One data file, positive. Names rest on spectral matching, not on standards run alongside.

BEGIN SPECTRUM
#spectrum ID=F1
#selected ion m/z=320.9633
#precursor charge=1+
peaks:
[72.0808,1747] "C4H10N+"
[74.0237,1316] "C2H4NO2+"
[99.0077,2947] "C4H3O3+"
[169.0292,457]
[205.9365,8472] "C6H6BrClN+"
[207.0078,936]
[229.9358,594] "C8H6BrClN+ (C2H5NO3 lost)"
[231.9156,1865] "C7H4BrClNO+ (C3H7NO2 lost)"
[247.9471,8164] "C8H8BrClNO+ (C2H3NO2 lost)"
[257.9312,10000] "C9H6BrClNO+ (CH5NO2 lost)"
[261.9254,3035]
[270.0732,1074]
[274.9580,1349] "C9H9BrClN2O+ (CH2O2 lost)"
[275.9413,1410] "C9H8BrClNO2+ (CH3NO lost)"
[281.1230,482]
[285.9266,5210] "C10H6BrClNO2+ (H2O + NH3 lost)"
[303.9369,8428] "C10H8BrClNO3+ (NH3 lost)"
[320.9631,642] "precursor"
END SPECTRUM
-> Likely formula C10H10BrClN2O3 ([M+H]+, ion C10H11BrClN2O3+). (p = 0.98). It comes off at 10.4 min.

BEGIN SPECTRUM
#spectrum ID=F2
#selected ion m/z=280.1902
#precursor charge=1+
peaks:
[58.0654,6631] "C3H8N+ dimethyliminium"
[74.0600,136] "C3H8NO+"
[110.0963,733] "C7H12N+"
[121.0649,124] "C8H9O+"
[135.0440,3271] "C8H7O2+"
[137.9620,109]
[139.1321,98]
[159.0805,110]
[167.0260,235]
[201.1274,1004] "C14H17O+ (C2H9NO2 lost)"
[262.0939,115]
[262.1799,8599] "C16H24NO2+ (H2O lost)"
[280.1904,10000] "precursor"
END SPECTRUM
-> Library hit: Tramadol N-Oxide; C16H25NO3; [M+H]+; COc1cccc(C2(O)CCCCC2C[N+](C)(C)[O-])c1. No standard was run, so an isomer is possible. It comes off at 10.4 min.

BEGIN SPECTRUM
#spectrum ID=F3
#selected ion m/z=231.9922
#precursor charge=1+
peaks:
[122.9423,184]
[132.0446,477] "C8H6NO+ (CH2Cl2O lost)"
[133.0521,1594] "C8H7NO+•"
[140.0262,646] "C7H7ClN+ (C2HClO2 lost)"
[154.0181,344]
[158.9761,377]
[168.0213,991] "C8H7ClNO+ (CHClO lost)"
[169.0290,1838] "C8H8ClNO+•"
[174.1278,597]
[186.9712,611] "C8H5Cl2O+ (CH3NO lost)"
[188.9868,6074] "C8H7Cl2O+ (HNCO lost)"
[203.9977,10000] "C8H8Cl2NO+ (CO lost)"
[213.9816,841] "C9H6Cl2NO+ (H2O lost)"
[214.9662,380]
[231.9930,2070] "precursor"
END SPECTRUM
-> Ion formula C9H8Cl2NO2+; adduct and structure open. (p = 0.99). It comes off at 10.5 min.

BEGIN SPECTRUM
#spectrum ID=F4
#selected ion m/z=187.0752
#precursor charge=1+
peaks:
[83.0855,117]
[88.0215,997]
[90.0749,50]
[92.0813,52]
[115.0538,78]
[123.9455,57]
[139.0893,66]
[139.0996,64]
[141.0698,3298] "C11H9+ (CH2O2 lost)"
[142.0681,52]
[145.1343,70]
[163.9398,62]
[169.0647,4395] "C12H9O+ (H2O lost)"
[187.0753,10000] "precursor"
END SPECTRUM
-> Likely formula C12H10O2 ([M+H]+, ion C12H11O2+). (p = 1.00). It comes off at 10.6 min.
Candidates for C12H10O2 [M+H]+, with the chance of each: biphenyl-2,3-diol, Oc1cccc(-c2ccccc2)c1O 0.22; [1,1'-Biphenyl]-3,4-diol, Oc1ccc(-c2ccccc2)cc1O 0.08; 1-(1-hydroxynaphthalen-2-yl)ethanone, CC(=O)c1ccc2ccccc2c1O 0.05; 2,2'-Biphenol, Oc1ccccc1-c1ccccc1O 0.04; none of these 0.61

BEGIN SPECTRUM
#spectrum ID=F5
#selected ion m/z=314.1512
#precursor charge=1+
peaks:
[62.0603,742] "C2H8NO+"
[81.0698,199]
[99.0804,755] "C6H11O+"
[104.1070,199]
[141.0101,6450] "C7H6ClO+"
[155.0266,163]
[167.0258,270] "C9H8ClO+"
[184.0734,368] "C6H15ClNO3+"
[198.0679,1116] "C10H13ClNO+"
[235.0880,1196] "C14H16ClO+ (C2H9NO2 lost)"
[253.0988,959] "C14H18ClO2+ (C2H7NO lost)"
[296.1414,168]
[314.1515,10000] "precursor"
END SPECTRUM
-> Likely formula C16H24ClNO3 ([M+H]+, ion C16H25ClNO3+). Likely class: Phenols. (p = 0.94). It comes off at 10.6 min.
Candidates for C16H24ClNO3 [M+H]+, with the chance of each: C[N+](C)([O-])CC(c1ccc(O)c(Cl)c1)C1(O)CCCCC1 (in silico) 0.23; none of these 0.77

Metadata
Species: Homo sapiens
Sample metadata: material: serum; method: LC-MS/MS positive, data-dependent MS2 setting IE1
Project: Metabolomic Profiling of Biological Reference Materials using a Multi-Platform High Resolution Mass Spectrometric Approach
